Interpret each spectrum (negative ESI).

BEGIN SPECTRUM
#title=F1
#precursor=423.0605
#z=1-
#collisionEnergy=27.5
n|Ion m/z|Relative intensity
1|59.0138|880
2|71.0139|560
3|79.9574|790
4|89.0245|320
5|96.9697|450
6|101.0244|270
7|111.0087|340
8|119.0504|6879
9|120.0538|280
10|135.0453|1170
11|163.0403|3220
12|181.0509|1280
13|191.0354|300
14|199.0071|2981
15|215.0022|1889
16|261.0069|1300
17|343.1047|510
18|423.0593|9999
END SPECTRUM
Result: Likely formula C15H20O12S ([M-H]-, ion C15H19O12S-).
Peak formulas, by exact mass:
  59.0138 = C2H3O2-
  71.0139 = C3H3O2-
  89.0245 = C3H5O3-
  111.0087 = C5H3O3-
  119.0504 = C8H7O-
  135.0453 = C8H7O2-
  163.0403 = C9H7O3-
  181.0509 = C9H9O4-
  191.0354 = C10H7O4-
  199.0071 = C8H7O4S-
  215.0022 = C8H7O5S-
  261.0069 = C9H9O7S- (C6H10O5 lost)
  343.1047 = C15H19O9- (SO3 lost)
  423.0593 = C15H19O12S- precursor
Structure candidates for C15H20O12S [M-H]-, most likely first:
  0.10 O=C(O)C(Cc1ccc(OS(=O)(=O)O)cc1)OC1OC(CO)C(O)C(O)C1O (in silico)
  0.06 O=C(OC1OC(CO)C(O)C(O)C1O)C(O)Cc1ccc(OS(=O)(=O)O)cc1 (in silico)
  0.84 none of these

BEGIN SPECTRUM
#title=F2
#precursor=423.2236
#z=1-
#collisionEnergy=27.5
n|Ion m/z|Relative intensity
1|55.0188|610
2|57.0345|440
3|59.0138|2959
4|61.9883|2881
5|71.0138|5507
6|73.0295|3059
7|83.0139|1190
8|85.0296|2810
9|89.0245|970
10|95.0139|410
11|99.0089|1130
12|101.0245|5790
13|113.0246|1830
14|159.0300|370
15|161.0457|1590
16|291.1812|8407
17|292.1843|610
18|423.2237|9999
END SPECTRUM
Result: Ion formula C19H35O10-; adduct and structure open. Class: Fatty Acyls.
Peak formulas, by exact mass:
  55.0188 = C3H3O-
  57.0345 = C3H5O-
  59.0138 = C2H3O2-
  71.0138 = C3H3O2-
  73.0295 = C3H5O2-
  83.0139 = C4H3O2-
  85.0296 = C4H5O2-
  89.0245 = C3H5O3-
  95.0139 = C5H3O2-
  99.0089 = C4H3O3-
  101.0245 = C4H5O3-
  113.0246 = C5H5O3-
  159.0300 = C6H7O5-
  161.0457 = C6H9O5-
  291.1812 = C14H27O6- (C5H8O4 lost)
  423.2237 = C19H35O10- precursor

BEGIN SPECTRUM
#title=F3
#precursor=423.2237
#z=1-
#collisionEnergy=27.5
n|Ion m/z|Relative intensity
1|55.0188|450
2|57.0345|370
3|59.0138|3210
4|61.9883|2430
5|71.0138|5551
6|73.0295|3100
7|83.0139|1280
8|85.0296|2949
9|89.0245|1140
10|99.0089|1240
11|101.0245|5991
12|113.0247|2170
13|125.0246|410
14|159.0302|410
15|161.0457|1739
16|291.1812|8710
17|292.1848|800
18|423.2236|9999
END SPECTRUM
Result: Ion formula C19H35O10-; adduct and structure open. Class: Fatty Acyls.
Peak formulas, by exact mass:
  55.0188 = C3H3O-
  57.0345 = C3H5O-
  59.0138 = C2H3O2-
  71.0138 = C3H3O2-
  73.0295 = C3H5O2-
  83.0139 = C4H3O2-
  85.0296 = C4H5O2-
  89.0245 = C3H5O3-
  99.0089 = C4H3O3-
  101.0245 = C4H5O3-
  113.0247 = C5H5O3-
  125.0246 = C6H5O3-
  159.0302 = C6H7O5-
  161.0457 = C6H9O5-
  291.1812 = C14H27O6- (C5H8O4 lost)
  423.2236 = C19H35O10- precursor

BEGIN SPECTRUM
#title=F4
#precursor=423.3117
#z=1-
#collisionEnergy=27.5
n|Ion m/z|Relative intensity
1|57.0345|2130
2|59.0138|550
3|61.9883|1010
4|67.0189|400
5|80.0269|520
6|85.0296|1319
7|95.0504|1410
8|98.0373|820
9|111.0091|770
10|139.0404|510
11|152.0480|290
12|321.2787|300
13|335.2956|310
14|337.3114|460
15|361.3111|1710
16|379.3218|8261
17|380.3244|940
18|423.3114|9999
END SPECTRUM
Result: Ion formula C25H43O5-; adduct and structure open.
Peak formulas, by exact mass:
  57.0345 = C3H5O-
  59.0138 = C2H3O2-
  67.0189 = C4H3O-
  85.0296 = C4H5O2-
  95.0504 = C6H7O-
  111.0091 = C5H3O3-
  139.0404 = C7H7O3-
  337.3114 = C22H41O2- (C3H2O3 lost)
  361.3111 = C24H41O2- (CH2O3 lost)
  379.3218 = C24H43O3- (CO2 lost)
  423.3114 = C25H43O5- precursor

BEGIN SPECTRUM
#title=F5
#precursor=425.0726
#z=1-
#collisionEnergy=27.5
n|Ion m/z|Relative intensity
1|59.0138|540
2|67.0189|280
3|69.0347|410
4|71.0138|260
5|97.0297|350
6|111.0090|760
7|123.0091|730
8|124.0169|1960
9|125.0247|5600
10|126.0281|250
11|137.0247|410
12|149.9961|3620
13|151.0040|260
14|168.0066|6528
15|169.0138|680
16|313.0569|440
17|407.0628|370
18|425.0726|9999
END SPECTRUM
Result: C18H17O12- fits the precursor and fragments; [M-H]- of C18H18O12. Structure not assigned.
Peak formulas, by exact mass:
  59.0138 = C2H3O2-
  67.0189 = C4H3O-
  69.0347 = C4H5O-
  97.0297 = C5H5O2-
  111.0090 = C5H3O3-
  124.0169 = C6H4O3-•
  125.0247 = C6H5O3-
  137.0247 = C7H5O3-
  168.0066 = C7H4O5-•
  169.0138 = C7H5O5-
  313.0569 = C13H13O9- (C5H4O3 lost)
  407.0628 = C18H15O11- (H2O lost)
  425.0726 = C18H17O12- precursor

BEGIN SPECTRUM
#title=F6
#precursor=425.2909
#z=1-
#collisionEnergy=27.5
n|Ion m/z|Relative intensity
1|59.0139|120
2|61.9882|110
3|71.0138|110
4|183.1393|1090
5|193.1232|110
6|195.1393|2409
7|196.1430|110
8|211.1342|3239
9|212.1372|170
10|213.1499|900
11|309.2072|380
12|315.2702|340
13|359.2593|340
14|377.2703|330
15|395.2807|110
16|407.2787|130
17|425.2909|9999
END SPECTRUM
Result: Ion formula C24H41O6-; adduct and structure open. Class: Fatty Acyls.
Peak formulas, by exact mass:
  183.1393 = C11H19O2-
  195.1393 = C12H19O2-
  211.1342 = C12H19O3-
  213.1499 = C12H21O3-
  309.2072 = C18H29O4- (C6H12O2 lost)
  315.2702 = C22H35O- (C2H6O5 lost)
  359.2593 = C23H35O3- (CH6O3 lost)
  377.2703 = C23H37O4- (CH4O2 lost)
  425.2909 = C24H41O6- precursor

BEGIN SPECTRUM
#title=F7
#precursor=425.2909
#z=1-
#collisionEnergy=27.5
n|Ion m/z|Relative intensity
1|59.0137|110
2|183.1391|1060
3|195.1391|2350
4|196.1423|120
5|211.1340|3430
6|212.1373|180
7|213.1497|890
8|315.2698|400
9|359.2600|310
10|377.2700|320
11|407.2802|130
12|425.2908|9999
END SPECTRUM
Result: Ion formula C24H41O6-; adduct and structure open. Class: Fatty Acyls.
Peak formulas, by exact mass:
  183.1391 = C11H19O2-
  195.1391 = C12H19O2-
  211.1340 = C12H19O3-
  213.1497 = C12H21O3-
  315.2698 = C22H35O- (C2H6O5 lost)
  359.2600 = C23H35O3- (CH6O3 lost)
  377.2700 = C23H37O4- (CH4O2 lost)
  425.2908 = C24H41O6- precursor

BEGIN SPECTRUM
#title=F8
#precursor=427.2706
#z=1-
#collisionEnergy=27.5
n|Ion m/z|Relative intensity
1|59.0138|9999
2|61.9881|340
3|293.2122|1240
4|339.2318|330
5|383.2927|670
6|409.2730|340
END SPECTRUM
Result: Ion formula C23H39O7-; adduct and structure open.
Peak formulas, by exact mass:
  59.0138 = C2H3O2-
  293.2122 = C18H29O3- (C5H10O4 lost)

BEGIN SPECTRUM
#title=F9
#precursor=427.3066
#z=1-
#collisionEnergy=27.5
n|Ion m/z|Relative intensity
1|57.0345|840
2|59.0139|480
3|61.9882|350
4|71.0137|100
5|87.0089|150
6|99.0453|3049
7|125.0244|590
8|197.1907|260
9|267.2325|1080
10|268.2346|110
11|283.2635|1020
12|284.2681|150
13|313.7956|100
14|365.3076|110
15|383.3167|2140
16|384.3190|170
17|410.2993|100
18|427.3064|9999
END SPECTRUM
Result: Ion formula C24H43O6-; adduct and structure open.
Peak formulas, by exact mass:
  57.0345 = C3H5O-
  59.0139 = C2H3O2-
  87.0089 = C3H3O3-
  99.0453 = C5H7O2-
  125.0244 = C6H5O3-
  197.1907 = C13H25O-
  267.2325 = C17H31O2- (C7H12O4 lost)
  283.2635 = C18H35O2- (C6H8O4 lost)
  383.3167 = C23H43O4- (CO2 lost)
  427.3064 = C24H43O6- precursor

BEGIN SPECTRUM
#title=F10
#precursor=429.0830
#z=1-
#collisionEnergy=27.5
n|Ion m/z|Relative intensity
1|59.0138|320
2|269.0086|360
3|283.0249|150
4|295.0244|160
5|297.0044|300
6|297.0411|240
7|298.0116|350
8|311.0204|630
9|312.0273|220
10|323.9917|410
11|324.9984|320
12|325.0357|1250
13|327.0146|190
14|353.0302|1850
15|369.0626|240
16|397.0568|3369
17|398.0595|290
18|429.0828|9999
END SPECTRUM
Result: Likely formula C21H18O10 ([M-H]-, ion C21H17O10-).
Peak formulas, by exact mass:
  59.0138 = C2H3O2-
  297.0411 = C16H9O6- (C5H8O4 lost)
  325.0357 = C17H9O7- (C4H8O3 lost)
  369.0626 = C19H13O8- (C2H4O2 lost)
  397.0568 = C20H13O9- (CH4O lost)
  429.0828 = C21H17O10- precursor

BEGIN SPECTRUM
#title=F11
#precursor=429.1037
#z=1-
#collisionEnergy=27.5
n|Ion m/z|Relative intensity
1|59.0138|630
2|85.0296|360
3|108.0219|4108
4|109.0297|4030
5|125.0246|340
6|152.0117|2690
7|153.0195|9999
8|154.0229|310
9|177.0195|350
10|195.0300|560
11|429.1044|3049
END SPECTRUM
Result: Likely formula C18H22O12 ([M-H]-, ion C18H21O12-).
Peak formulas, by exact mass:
  59.0138 = C2H3O2-
  108.0219 = C6H4O2-•
  109.0297 = C6H5O2-
  152.0117 = C7H4O4-•
  153.0195 = C7H5O4-
  195.0300 = C9H7O5-
  429.1044 = C18H21O12- precursor

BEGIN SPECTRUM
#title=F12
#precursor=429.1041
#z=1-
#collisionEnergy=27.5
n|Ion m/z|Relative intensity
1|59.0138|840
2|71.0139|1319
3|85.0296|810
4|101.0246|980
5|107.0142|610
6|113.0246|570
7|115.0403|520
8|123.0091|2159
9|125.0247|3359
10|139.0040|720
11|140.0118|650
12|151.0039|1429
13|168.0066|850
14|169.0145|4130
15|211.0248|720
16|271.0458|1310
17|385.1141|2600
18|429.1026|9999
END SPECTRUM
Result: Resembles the [M-H]- spectrum of Eucalmaidin B (CC(C)(O)C1CC=C(C(=O)OCC2OC(Oc3c(O)cc(C(=O)O)cc3O)C(O)C(O)C2O)CC1, m/z 497.1664); the precursor differs by -C5H8. That gives C18H22O12 ([M-H]-). The formula is firmer than the structure.
Peak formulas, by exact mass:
  59.0138 = C2H3O2-
  71.0139 = C3H3O2-
  85.0296 = C4H5O2-
  101.0246 = C4H5O3-
  113.0246 = C5H5O3-
  115.0403 = C5H7O3-
  125.0247 = C6H5O3-
  140.0118 = C6H4O4-•
  168.0066 = C7H4O5-•
  169.0145 = C7H5O5-
  211.0248 = C9H7O6-
  429.1026 = C18H21O12- precursor

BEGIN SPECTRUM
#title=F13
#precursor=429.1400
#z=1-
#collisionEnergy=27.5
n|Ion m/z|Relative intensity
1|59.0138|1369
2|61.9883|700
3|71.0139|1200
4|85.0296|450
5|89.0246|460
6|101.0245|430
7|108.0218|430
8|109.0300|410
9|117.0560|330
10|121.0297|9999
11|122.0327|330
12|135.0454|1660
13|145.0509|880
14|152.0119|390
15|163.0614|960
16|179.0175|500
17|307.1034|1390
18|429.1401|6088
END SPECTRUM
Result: Likely formula C19H26O11 ([M-H]-, ion C19H25O11-).
Peak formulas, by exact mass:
  59.0138 = C2H3O2-
  71.0139 = C3H3O2-
  85.0296 = C4H5O2-
  89.0246 = C3H5O3-
  101.0245 = C4H5O3-
  109.0300 = C6H5O2-
  121.0297 = C7H5O2-
  135.0454 = C8H7O2-
  145.0509 = C6H9O4-
  163.0614 = C6H11O5-
  307.1034 = C12H19O9- (C7H6O2 lost)
  429.1401 = C19H25O11- precursor
Structure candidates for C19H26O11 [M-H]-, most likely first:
  0.07 1,5-anhydro-2-O-(6-O-benzoyl-galactopyranosyl)-glucitol, O=C(OCC1OC(OC2COC(CO)C(O)C2O)C(O)C(O)C1O)c1ccccc1
  0.03 O=C(OC1C(CO)OC(OC2COC(CO)C(O)C2O)C(O)C1O)c1ccccc1
  0.90 none of these

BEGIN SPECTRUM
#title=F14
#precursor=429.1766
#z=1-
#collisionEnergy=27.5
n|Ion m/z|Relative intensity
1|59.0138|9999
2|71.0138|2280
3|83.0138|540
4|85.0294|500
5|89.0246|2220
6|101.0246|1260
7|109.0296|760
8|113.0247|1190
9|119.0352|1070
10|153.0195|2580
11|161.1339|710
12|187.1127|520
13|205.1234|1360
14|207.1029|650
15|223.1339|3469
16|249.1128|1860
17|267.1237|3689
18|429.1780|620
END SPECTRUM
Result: Likely formula C20H30O10 ([M-H]-, ion C20H29O10-).
Peak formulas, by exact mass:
  59.0138 = C2H3O2-
  71.0138 = C3H3O2-
  83.0138 = C4H3O2-
  85.0294 = C4H5O2-
  89.0246 = C3H5O3-
  101.0246 = C4H5O3-
  109.0296 = C6H5O2-
  113.0247 = C5H5O3-
  119.0352 = C4H7O4-
  153.0195 = C7H5O4-
  161.1339 = C12H17-
  187.1127 = C13H15O-
  205.1234 = C13H17O2-
  207.1029 = C12H15O3-
  223.1339 = C13H19O3-
  249.1128 = C14H17O4- (C6H12O6 lost)
  267.1237 = C14H19O5- (C6H10O5 lost)
  429.1780 = C20H29O10- precursor

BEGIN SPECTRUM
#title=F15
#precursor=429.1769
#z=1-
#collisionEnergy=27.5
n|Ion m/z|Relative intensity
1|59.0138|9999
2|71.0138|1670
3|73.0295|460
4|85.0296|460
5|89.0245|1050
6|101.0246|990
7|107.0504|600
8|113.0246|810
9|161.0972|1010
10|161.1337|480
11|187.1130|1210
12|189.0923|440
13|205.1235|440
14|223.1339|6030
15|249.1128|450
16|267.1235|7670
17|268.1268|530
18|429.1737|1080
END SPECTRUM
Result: Likely formula C20H30O10 ([M-H]-, ion C20H29O10-).
Peak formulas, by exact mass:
  59.0138 = C2H3O2-
  71.0138 = C3H3O2-
  73.0295 = C3H5O2-
  85.0296 = C4H5O2-
  89.0245 = C3H5O3-
  101.0246 = C4H5O3-
  107.0504 = C7H7O-
  113.0246 = C5H5O3-
  161.0972 = C11H13O-
  161.1337 = C12H17-
  187.1130 = C13H15O-
  189.0923 = C12H13O2-
  205.1235 = C13H17O2-
  223.1339 = C13H19O3-
  249.1128 = C14H17O4- (C6H12O6 lost)
  267.1235 = C14H19O5- (C6H10O5 lost)
  429.1737 = C20H29O10- precursor

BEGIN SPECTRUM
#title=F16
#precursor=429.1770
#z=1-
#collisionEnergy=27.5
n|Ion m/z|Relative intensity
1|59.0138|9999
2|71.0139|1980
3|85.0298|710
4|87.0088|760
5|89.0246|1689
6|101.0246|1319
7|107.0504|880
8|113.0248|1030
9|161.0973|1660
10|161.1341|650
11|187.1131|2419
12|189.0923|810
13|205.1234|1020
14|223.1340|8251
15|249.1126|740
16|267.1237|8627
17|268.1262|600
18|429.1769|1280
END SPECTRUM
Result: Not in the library, but it fragments like Mussaenosidic acid (CC1(O)CCC2C(C(=O)O)=COC(OC3OC(CO)C(O)C(O)C3O)C21) offset by +54.0470 = +C4H6. So [M-H]- of C20H30O10. The link is tentative.
Peak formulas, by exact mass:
  59.0138 = C2H3O2-
  71.0139 = C3H3O2-
  85.0298 = C4H5O2-
  87.0088 = C3H3O3-
  89.0246 = C3H5O3-
  101.0246 = C4H5O3-
  107.0504 = C7H7O-
  113.0248 = C5H5O3-
  161.0973 = C11H13O-
  187.1131 = C13H15O-
  189.0923 = C12H13O2-
  205.1234 = C13H17O2-
  223.1340 = C13H19O3-
  249.1126 = C14H17O4- (C6H12O6 lost)
  267.1237 = C14H19O5- (C6H10O5 lost)
  429.1769 = C20H29O10- precursor

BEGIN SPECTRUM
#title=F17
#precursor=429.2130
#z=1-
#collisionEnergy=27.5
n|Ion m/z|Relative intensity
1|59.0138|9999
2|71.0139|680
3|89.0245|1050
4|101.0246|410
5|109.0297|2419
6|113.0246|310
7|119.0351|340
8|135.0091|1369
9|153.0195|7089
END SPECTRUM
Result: Ion formula C21H33O9-; adduct and structure open.
Peak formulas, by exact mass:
  59.0138 = C2H3O2-
  71.0139 = C3H3O2-
  89.0245 = C3H5O3-
  101.0246 = C4H5O3-
  109.0297 = C6H5O2-
  153.0195 = C7H5O4-

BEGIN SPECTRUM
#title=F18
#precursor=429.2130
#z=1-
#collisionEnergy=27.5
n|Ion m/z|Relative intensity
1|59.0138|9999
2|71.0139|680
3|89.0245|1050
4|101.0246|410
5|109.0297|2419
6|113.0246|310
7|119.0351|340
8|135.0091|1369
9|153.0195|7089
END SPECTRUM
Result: Ion formula C21H33O9-; adduct and structure open.
Peak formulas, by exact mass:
  59.0138 = C2H3O2-
  71.0139 = C3H3O2-
  89.0245 = C3H5O3-
  101.0246 = C4H5O3-
  109.0297 = C6H5O2-
  153.0195 = C7H5O4-

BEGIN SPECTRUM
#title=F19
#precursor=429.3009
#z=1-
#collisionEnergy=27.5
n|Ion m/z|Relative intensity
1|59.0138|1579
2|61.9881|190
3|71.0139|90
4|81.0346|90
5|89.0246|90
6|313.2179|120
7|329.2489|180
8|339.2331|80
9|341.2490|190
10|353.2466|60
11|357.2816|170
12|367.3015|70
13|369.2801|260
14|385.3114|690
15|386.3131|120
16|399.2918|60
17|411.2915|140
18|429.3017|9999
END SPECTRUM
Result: Ion formula C27H41O4-; adduct and structure open.
Peak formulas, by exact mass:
  59.0138 = C2H3O2-
  71.0139 = C3H3O2-
  81.0346 = C5H5O-
  89.0246 = C3H5O3-
  313.2179 = C21H29O2- (C6H12O2 lost)
  329.2489 = C22H33O2- (C5H8O2 lost)
  339.2331 = C23H31O2- (C4H10O2 lost)
  341.2490 = C23H33O2- (C4H8O2 lost)
  367.3015 = C26H39O- (CH2O3 lost)
  369.2801 = C25H37O2- (C2H4O2 lost)
  385.3114 = C26H41O2- (CO2 lost)
  411.2915 = C27H39O3- (H2O lost)
  429.3017 = C27H41O4- precursor

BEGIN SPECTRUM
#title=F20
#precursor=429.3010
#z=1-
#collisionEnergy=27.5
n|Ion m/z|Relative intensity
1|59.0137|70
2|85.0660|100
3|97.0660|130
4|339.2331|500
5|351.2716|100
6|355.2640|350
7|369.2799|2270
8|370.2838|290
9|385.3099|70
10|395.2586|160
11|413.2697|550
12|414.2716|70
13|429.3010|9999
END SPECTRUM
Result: Ion formula C27H41O4-; adduct and structure open.
Peak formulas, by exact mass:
  85.0660 = C5H9O-
  97.0660 = C6H9O-
  339.2331 = C23H31O2- (C4H10O2 lost)
  355.2640 = C24H35O2- (C3H6O2 lost)
  369.2799 = C25H37O2- (C2H4O2 lost)
  395.2586 = C26H35O3- (CH6O lost)
  413.2697 = C26H37O4- (CH4 lost)
  429.3010 = C27H41O4- precursor

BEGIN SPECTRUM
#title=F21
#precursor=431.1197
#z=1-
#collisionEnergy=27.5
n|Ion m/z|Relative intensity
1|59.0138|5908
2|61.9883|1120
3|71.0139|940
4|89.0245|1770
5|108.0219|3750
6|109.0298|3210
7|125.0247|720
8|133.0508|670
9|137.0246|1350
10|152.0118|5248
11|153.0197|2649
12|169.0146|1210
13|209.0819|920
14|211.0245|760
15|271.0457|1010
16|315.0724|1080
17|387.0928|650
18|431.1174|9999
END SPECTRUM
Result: Ion formula C18H23O12-; adduct and structure open. Class: Organooxygen compounds.
Peak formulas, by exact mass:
  59.0138 = C2H3O2-
  71.0139 = C3H3O2-
  89.0245 = C3H5O3-
  108.0219 = C6H4O2-•
  109.0298 = C6H5O2-
  125.0247 = C6H5O3-
  133.0508 = C5H9O4-
  137.0246 = C7H5O3-
  152.0118 = C7H4O4-•
  153.0197 = C7H5O4-
  169.0146 = C7H5O5-
  209.0819 = C11H13O4-
  211.0245 = C9H7O6-
  271.0457 = C11H11O8- (C7H12O4 lost)
  315.0724 = C13H15O9- (C5H8O3 lost)
  387.0928 = C16H19O11- (C2H4O lost)
  431.1174 = C18H23O12- precursor

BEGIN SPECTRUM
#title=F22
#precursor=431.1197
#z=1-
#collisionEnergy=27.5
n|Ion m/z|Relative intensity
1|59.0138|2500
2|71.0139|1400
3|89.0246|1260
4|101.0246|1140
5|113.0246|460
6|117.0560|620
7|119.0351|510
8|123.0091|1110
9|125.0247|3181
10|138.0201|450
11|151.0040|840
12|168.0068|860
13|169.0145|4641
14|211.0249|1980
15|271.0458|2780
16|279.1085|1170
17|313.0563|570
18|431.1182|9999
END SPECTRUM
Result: Likely formula C18H24O12 ([M-H]-, ion C18H23O12-).
Peak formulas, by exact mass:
  59.0138 = C2H3O2-
  71.0139 = C3H3O2-
  89.0246 = C3H5O3-
  101.0246 = C4H5O3-
  113.0246 = C5H5O3-
  117.0560 = C5H9O3-
  119.0351 = C4H7O4-
  125.0247 = C6H5O3-
  168.0068 = C7H4O5-•
  169.0145 = C7H5O5-
  211.0249 = C9H7O6-
  271.0458 = C11H11O8- (C7H12O4 lost)
  279.1085 = C11H19O8- (C7H4O4 lost)
  313.0563 = C13H13O9- (C5H10O3 lost)
  431.1182 = C18H23O12- precursor

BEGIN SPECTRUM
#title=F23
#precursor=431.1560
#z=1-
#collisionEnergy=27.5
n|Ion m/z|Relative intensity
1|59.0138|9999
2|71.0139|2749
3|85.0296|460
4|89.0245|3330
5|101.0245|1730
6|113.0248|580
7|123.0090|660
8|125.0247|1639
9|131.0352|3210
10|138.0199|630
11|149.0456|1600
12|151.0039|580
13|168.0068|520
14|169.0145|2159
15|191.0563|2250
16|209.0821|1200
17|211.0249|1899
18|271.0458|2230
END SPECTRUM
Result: Tentative: osmanthuside H (C19H28O11, [M-H]-), OCC1(O)COC(OCC2OC(OCCc3ccc(O)cc3)C(O)C(O)C2O)C1O, or a close isomer. Compound class: Organooxygen compounds.
Peak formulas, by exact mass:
  59.0138 = C2H3O2-
  71.0139 = C3H3O2-
  85.0296 = C4H5O2-
  89.0245 = C3H5O3-
  101.0245 = C4H5O3-
  113.0248 = C5H5O3-
  125.0247 = C6H5O3-
  131.0352 = C5H7O4-
  149.0456 = C5H9O5-
  191.0563 = C7H11O6-

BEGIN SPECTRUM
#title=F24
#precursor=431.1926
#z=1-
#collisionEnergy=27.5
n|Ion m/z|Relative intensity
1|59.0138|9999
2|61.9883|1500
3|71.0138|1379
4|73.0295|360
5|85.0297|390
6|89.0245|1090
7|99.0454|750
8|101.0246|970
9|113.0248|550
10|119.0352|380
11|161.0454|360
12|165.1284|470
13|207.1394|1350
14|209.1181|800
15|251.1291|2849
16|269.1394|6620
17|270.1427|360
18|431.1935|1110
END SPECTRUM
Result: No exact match. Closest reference: 12:4+3O fatty acyl hexoside, O=C(O)CC1CCC(=O)C1CC=CCCOC1OC(CO)C(O)C(O)C1O ([M-H]- 387.1661), shifted by +44.0262 (+C2H4O). Ion C20H31O10-, neutral C20H32O10. Treat the relationship as a lead only. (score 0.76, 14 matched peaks).
Peak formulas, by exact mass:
  59.0138 = C2H3O2-
  71.0138 = C3H3O2-
  73.0295 = C3H5O2-
  85.0297 = C4H5O2-
  89.0245 = C3H5O3-
  99.0454 = C5H7O2-
  101.0246 = C4H5O3-
  113.0248 = C5H5O3-
  119.0352 = C4H7O4-
  207.1394 = C13H19O2-
  251.1291 = C14H19O4- (C6H12O6 lost)
  431.1935 = C20H31O10- precursor

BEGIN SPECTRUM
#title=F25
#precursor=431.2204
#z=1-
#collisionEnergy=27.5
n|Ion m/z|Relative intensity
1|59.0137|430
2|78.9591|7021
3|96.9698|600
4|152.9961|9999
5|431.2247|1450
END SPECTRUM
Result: Lipid LPA 18:3 (C21H37O7P, [M-H]-); chains and positions are not fixed.
Peak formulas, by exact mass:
  59.0137 = C2H3O2-
  78.9591 = O3P-
  96.9698 = H2O4P-
  152.9961 = C3H6O5P-
  431.2247 = C21H36O7P- precursor

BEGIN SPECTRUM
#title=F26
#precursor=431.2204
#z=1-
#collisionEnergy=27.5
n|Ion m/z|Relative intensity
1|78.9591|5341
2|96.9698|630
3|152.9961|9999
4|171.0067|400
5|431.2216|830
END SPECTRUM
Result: Lipid LPA 18:3 (C21H37O7P, [M-H]-); chains and positions are not fixed.
Peak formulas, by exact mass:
  78.9591 = O3P-
  96.9698 = H2O4P-
  152.9961 = C3H6O5P-
  171.0067 = C3H8O6P-
  431.2216 = C21H36O7P- precursor

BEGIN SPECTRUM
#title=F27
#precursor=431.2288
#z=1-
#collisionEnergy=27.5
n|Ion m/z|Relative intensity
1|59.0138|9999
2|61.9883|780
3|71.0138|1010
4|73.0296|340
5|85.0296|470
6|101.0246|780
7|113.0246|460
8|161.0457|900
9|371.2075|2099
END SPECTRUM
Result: Level 3: related to the [M+HCOO]- ion of 3,5,5-Trimethyl-4-[3-(beta-D-glucopyranosyloxy)butyl]-2-cyclohexene-1-one, CC1=CC(=O)CC(C)(C)C1CCC(C)OC1OC(CO)C(O)C(O)C1O, with +CH2 (+14.0157 Da). Ion C21H35O9-, neutral C20H34O7. Likely change: one more CH2 (methylated form or homolog). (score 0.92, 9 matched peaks).
Peak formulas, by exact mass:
  59.0138 = C2H3O2-
  71.0138 = C3H3O2-
  73.0296 = C3H5O2-
  85.0296 = C4H5O2-
  101.0246 = C4H5O3-
  113.0246 = C5H5O3-
  161.0457 = C6H9O5-
  371.2075 = C19H31O7- (C2H4O2 lost)

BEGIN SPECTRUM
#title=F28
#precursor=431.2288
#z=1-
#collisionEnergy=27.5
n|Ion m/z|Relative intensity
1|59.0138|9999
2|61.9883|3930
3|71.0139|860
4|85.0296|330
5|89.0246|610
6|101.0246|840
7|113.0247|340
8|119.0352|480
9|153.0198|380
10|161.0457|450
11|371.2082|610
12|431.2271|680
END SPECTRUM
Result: Ion formula C21H35O9-; adduct and structure open.
Peak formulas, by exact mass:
  59.0138 = C2H3O2-
  71.0139 = C3H3O2-
  89.0246 = C3H5O3-
  101.0246 = C4H5O3-
  119.0352 = C4H7O4-
  161.0457 = C6H9O5-
  371.2082 = C19H31O7- (C2H4O2 lost)
  431.2271 = C21H35O9- precursor

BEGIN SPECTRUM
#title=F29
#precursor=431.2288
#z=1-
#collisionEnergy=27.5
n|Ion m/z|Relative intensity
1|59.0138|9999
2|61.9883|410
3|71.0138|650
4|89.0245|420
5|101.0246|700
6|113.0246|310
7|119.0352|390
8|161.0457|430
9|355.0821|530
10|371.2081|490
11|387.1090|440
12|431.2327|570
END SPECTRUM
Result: Ion formula C21H35O9-; adduct and structure open.
Peak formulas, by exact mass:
  59.0138 = C2H3O2-
  71.0138 = C3H3O2-
  89.0245 = C3H5O3-
  101.0246 = C4H5O3-
  161.0457 = C6H9O5-
  371.2081 = C19H31O7- (C2H4O2 lost)
  431.2327 = C21H35O9- precursor

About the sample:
Source given for the study: Quercus aliena var. acutiserrata
MS platform: Q Exactive
Study: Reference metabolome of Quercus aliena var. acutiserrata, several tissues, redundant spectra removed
